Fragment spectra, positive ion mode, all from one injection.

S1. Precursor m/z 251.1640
• (59.049) 10
• (67.054) 12 [C5H7+]
• (69.070) 10 [C5H9+]
• (79.054) 9 [C6H7+]
• (81.070) 15 [C6H9+]
• (93.070) 21 [C7H9+]
• (95.086) 17 [C7H11+]
• (97.065) 16 [C6H9O+]
• (105.070) 8 [C8H9+]
• (107.085) 18 [C8H11+]
• (109.065) 11 [C7H9O+]
• (121.101) 16
• (131.085) 11 [C10H11+]
• (135.080) 74 [C9H11O+]
• (145.101) 9
• (149.023) 11
• (149.096) 13 [C10H13O+]
• (177.091) 9 [C11H13O2+ loss of C4H10O]
• (191.143) 23 [C13H19O+ loss of C2H4O2]
• (195.101) 46 [C11H15O3+ loss of C4H8]
• (233.154) 17 [C15H21O2+ loss of H2O]
• (251.164) 100 [precursor]
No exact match. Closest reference: Dihydrojasmonic Acid, CCCCCC1C(=O)CCC1CC(=O)O ([M+H-H2O]+ 195.1380), shifted by +56.0262 (+C3H4O). That gives C15H23O3+. The link is tentative. Eluted at 263 s.

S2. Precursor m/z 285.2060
• (55.055) 8 [C4H7+]
• (67.054) 10 [C5H7+]
• (69.070) 12 [C5H9+]
• (81.070) 16 [C6H9+]
• (91.054) 8 [C7H7+]
• (93.070) 9 [C7H9+]
• (95.086) 15 [C7H11+]
• (107.086) 9 [C8H11+]
• (109.101) 12 [C8H13+]
• (119.085) 12 [C9H11+]
• (123.080) 8 [C8H11O+]
• (133.101) 20 [C10H13+]
• (137.096) 7 [C9H13O+]
• (147.117) 9 [C11H15+]
• (151.112) 9 [C10H15O+]
• (189.164) 32 [C14H21+ loss of C2H8O4]
• (207.174) 18 [C14H23O+ loss of C2H6O3]
• (217.159) 14 [C15H21O+ loss of CH8O3]
• (235.169) 100 [C15H23O2+ loss of CH6O2]
• (253.180) 21 [C15H25O3+ loss of CH4O]
• (267.195) 10 [C16H27O3+ loss of H2O]
• (271.190) 7 [C15H27O4+ loss of CH2]
Ion C16H29O4+, likely [M+H]+ of C16H28O4; structure open. Confidence 0.88. Eluted at 269 s.

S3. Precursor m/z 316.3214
• (55.055) 1
• (57.070) 14 [C4H9+]
• (69.070) 1 [C5H9+]
• (70.065) 7
• (71.049) 1
• (71.086) 9 [C5H11+]
• (81.070) 2 [C6H9+]
• (85.065) 1
• (85.101) 6 [C6H13+]
• (88.076) 12
• (93.070) 2 [C7H9+]
• (95.085) 2 [C7H11+]
• (102.091) 2
• (106.086) 29
• (107.085) 1 [C8H11+]
• (121.101) 1
• (182.162) 1
• (188.115) 2
• (239.201) 4
• (249.185) 4
• (267.195) 13
• (316.321) 100 [precursor]
The ion is C19H42NO2+. Confidence 1.00. Eluted at 284 s.

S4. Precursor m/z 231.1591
• (55.055) 9 [C4H7+]
• (57.034) 9 [C3H5O+]
• (57.070) 15 [C4H9+]
• (67.054) 15 [C5H7+]
• (69.070) 63 [C5H9+]
• (79.054) 14 [C6H7+]
• (81.070) 19 [C6H9+]
• (83.086) 16 [C6H11+]
• (85.065) 10 [C5H9O+]
• (93.070) 27 [C7H9+]
• (95.086) 17 [C7H11+]
• (97.065) 28 [C6H9O+]
• (107.086) 24 [C8H11+]
• (111.080) 8 [C7H11O+]
• (111.117) 9 [C8H15+]
• (121.101) 16
• (135.117) 100 [C10H15+ loss of C2H8O4]
• (145.102) 11 [C11H13+ loss of CH10O4]
• (153.128) 80 [C10H17O+ loss of C2H6O3]
• (163.112) 22 [C11H15O+ loss of CH8O3]
• (217.144) 9 [C11H21O4+ loss of CH2]
• (231.159) 43 [precursor]
The ion is C12H23O4+. Confidence 1.00. Eluted at 280 s.

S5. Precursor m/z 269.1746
• (57.070) 20 [C4H9+]
• (67.054) 28 [C5H7+]
• (69.070) 22 [C5H9+]
• (79.054) 19 [C6H7+]
• (81.070) 40 [C6H9+]
• (83.049) 37 [C5H7O+]
• (93.070) 37 [C7H9+]
• (95.086) 51 [C7H11+]
• (97.065) 20 [C6H9O+]
• (107.086) 31 [C8H11+]
• (109.101) 28 [C8H13+]
• (111.044) 80 [C6H7O2+]
• (121.101) 35
• (135.117) 15 [C10H15+]
• (149.133) 16 [C11H17+]
• (163.148) 23 [C12H19+]
• (181.159) 100 [C12H21O+ loss of C3H4O3]
• (191.143) 15 [C13H19O+ loss of C2H6O3]
• (209.154) 34 [C13H21O2+ loss of C2H4O2]
• (237.149) 44 [C14H21O3+ loss of CH4O]
• (251.200) 47
• (255.159) 60 [C14H23O4+ loss of CH2]
The ion is C15H25O4+. Confidence 1.00. Eluted at 266 s.

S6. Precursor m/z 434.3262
• (76.039) 100 [C2H6NO2+]
• (81.070) 23 [C6H9+]
• (85.065) 21 [C5H9O+]
• (93.070) 13 [C7H9+]
• (95.086) 22 [C7H11+]
• (105.070) 11 [C8H9+]
• (107.086) 20 [C8H11+]
• (109.101) 14 [C8H13+]
• (119.085) 11 [C9H11+]
• (121.101) 16
• (133.101) 15 [C10H13+]
• (135.117) 19 [C10H15+]
• (147.117) 14 [C11H15+]
• (149.133) 15 [C11H17+]
• (159.117) 15 [C12H15+]
• (161.133) 11 [C12H17+]
• (187.149) 12 [C14H19+]
• (213.164) 14 [C16H21+]
• (227.180) 12 [C17H23+]
• (323.274) 62 [C24H35+]
• (341.284) 57 [C24H37O+ loss of C2H7NO3]
• (416.316) 82 [C26H42NO3+ loss of H2O]
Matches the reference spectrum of Glycolithocholic acid. Formula C26H43NO4, ion [M+H]+, structure CC(CCC(=O)NCC(=O)O)C1CCC2C3CCC4CC(O)CCC4(C)C3CCC12C. A positional isomer or stereoisomer could give the same spectrum. Compound class: Lipids and lipid-like molecules > Steroids and steroid derivatives. Eluted at 278 s.

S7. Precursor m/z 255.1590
• (55.018) 14 [C3H3O+]
• (57.070) 15 [C4H9+]
• (67.054) 22 [C5H7+]
• (69.070) 26 [C5H9+]
• (79.054) 18 [C6H7+]
• (81.070) 37 [C6H9+]
• (83.049) 49 [C5H7O+]
• (83.085) 15 [C6H11+]
• (93.070) 30 [C7H9+]
• (95.086) 42 [C7H11+]
• (97.065) 18 [C6H9O+]
• (107.086) 27 [C8H11+]
• (109.101) 18 [C8H13+]
• (111.044) 83 [C6H7O2+]
• (121.101) 31
• (135.117) 13 [C10H15+]
• (149.133) 13
• (163.148) 27 [C12H19+ loss of C2H4O4]
• (181.159) 100 [C12H21O+ loss of C2H2O3]
• (209.154) 26 [C13H21O2+ loss of CH2O2]
• (237.148) 34
• (255.158) 43 [precursor]
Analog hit: FA 13:1;O2 | [M+H-H2O]+ | delta +27.9949 | +CO. That gives C14H23O4+. The formula is firmer than the structure. May be an in-source fragment of S5. Eluted at 266 s.

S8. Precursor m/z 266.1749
• (107.073) 2
• (134.060) 3 [C8H8NO+]
• (148.076) 4 [C9H10NO+]
• (150.055) 2
• (151.063) 60 [C8H9NO2+•]
• (166.086) 32 [C9H12NO2+]
• (266.175) 100 [precursor]
Ion C15H24NO3+, likely [M+H]+ of C15H23NO3; structure open. Class: Benzene and substituted derivatives. Confidence 1.00. Eluted at 275 s.
Ranked candidates for C15H23NO3 [M+H]+: 2-butoxyethyl 4-(dimethylamino)benzoate, CCCCOCCOC(=O)c1ccc(N(C)C)cc1: 46%; 6-hydroxyhexyl 4-(dimethylamino)benzoate, CN(C)c1ccc(C(=O)OCCCCCCO)cc1: 23%; none of these: 31%

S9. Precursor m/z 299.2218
• (55.054) 39 [C4H7+]
• (57.070) 46 [C4H9+]
• (67.054) 57 [C5H7+]
• (69.070) 75 [C5H9+]
• (79.054) 41 [C6H7+]
• (81.070) 94 [C6H9+]
• (83.086) 59 [C6H11+]
• (93.070) 80 [C7H9+]
• (95.086) 100 [C7H11+]
• (97.101) 49 [C7H13+]
• (107.086) 50 [C8H11+]
• (109.101) 51 [C8H13+]
• (119.086) 50 [C9H11+]
• (121.101) 84
• (133.101) 54 [C10H13+]
• (135.117) 56 [C10H15+]
• (147.117) 41 [C11H15+]
• (161.133) 36 [C12H17+]
• (249.185) 85 [C16H25O2+ loss of CH6O2]
• (263.200) 84 [C17H27O2+ loss of 2 H2O]
• (267.195) 86 [C16H27O3+ loss of CH4O]
• (299.222) 63 [precursor]
The ion is C17H31O4+. Confidence 1.00. Eluted at 279 s.

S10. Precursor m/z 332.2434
• (67.054) 29 [C5H7+]
• (69.070) 10 [C5H9+]
• (81.070) 48 [C6H9+]
• (83.085) 13 [C6H11+]
• (93.070) 14 [C7H9+]
• (95.086) 50 [C7H11+]
• (107.086) 19 [C8H11+]
• (109.101) 28 [C8H13+]
• (119.086) 11 [C9H11+]
• (121.101) 37
• (123.080) 10 [C8H11O+]
• (131.086) 14 [C10H11+]
• (139.075) 18 [C8H11O2+]
• (145.101) 13 [C11H13+]
• (187.148) 92 [C14H19+]
• (189.164) 21 [C14H21+]
• (205.159) 96 [C14H21O+]
• (207.174) 13 [C14H23O+]
• (233.154) 15 [C15H21O2+ loss of C2H13NO3]
• (237.185) 100 [C15H25O2+ loss of C2H9NO3]
• (251.164) 28 [C15H23O3+ loss of C2H11NO2]
• (283.190) 13 [C16H27O4+ loss of CH7NO]
Ion C17H34NO5+, likely [M+NH4]+ of C17H30O5; structure open. Confidence 0.98. Eluted at 263 s.

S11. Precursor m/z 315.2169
• (55.054) 14 [C4H7+]
• (67.054) 49 [C5H7+]
• (69.070) 20 [C5H9+]
• (79.054) 15 [C6H7+]
• (81.070) 73 [C6H9+]
• (83.086) 22 [C6H11+]
• (93.070) 21 [C7H9+]
• (95.086) 75 [C7H11+]
• (107.086) 23 [C8H11+]
• (109.101) 42 [C8H13+]
• (119.086) 15 [C9H11+]
• (121.101) 47
• (123.117) 13 [C9H15+]
• (131.085) 21 [C10H11+]
• (135.117) 12 [C10H15+]
• (139.075) 13 [C8H11O2+]
• (145.101) 22 [C11H13+]
• (187.148) 100 [C14H19+]
• (189.164) 13 [C14H21+]
• (205.159) 67 [C14H21O+]
• (237.185) 35 [C15H25O2+ loss of C2H6O3]
• (265.216) 13
Ion C17H31O5+, likely [M+H]+ of C17H30O5; structure open. Confidence 0.98. Eluted at 264 s.

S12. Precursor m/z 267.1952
• (57.034) 43 [C3H5O+]
• (67.054) 39 [C5H7+]
• (69.070) 36 [C5H9+]
• (81.070) 81 [C6H9+]
• (85.065) 34 [C5H9O+]
• (91.054) 27 [C7H7+]
• (93.070) 43 [C7H9+]
• (95.086) 100 [C7H11+]
• (105.070) 29 [C8H9+]
• (107.086) 37 [C8H11+]
• (109.101) 55 [C8H13+]
• (119.086) 37 [C9H11+]
• (121.101) 38
• (133.101) 41 [C10H13+]
• (147.117) 30 [C11H15+]
• (151.063) 36
• (152.066) 40
• (189.163) 32 [C14H21+ loss of C2H6O3]
• (235.169) 72 [C15H23O2+ loss of CH4O]
• (239.201) 84 [C15H27O2+ loss of CO]
• (249.185) 31 [C16H25O2+ loss of H2O]
• (267.196) 96 [precursor]
The ion is C16H27O3+. Confidence 0.99. Eluted at 274 s.

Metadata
Source given for the study: community of bacterial strains
MS platform: Q Exactive Plus
Sample: material: bacterial culture ethyl acetate extract; setting: sponge inner cup; extract: ethyl acetate; medium: marine broth; method: Q Exactive Plus, C18, positive mode
Project: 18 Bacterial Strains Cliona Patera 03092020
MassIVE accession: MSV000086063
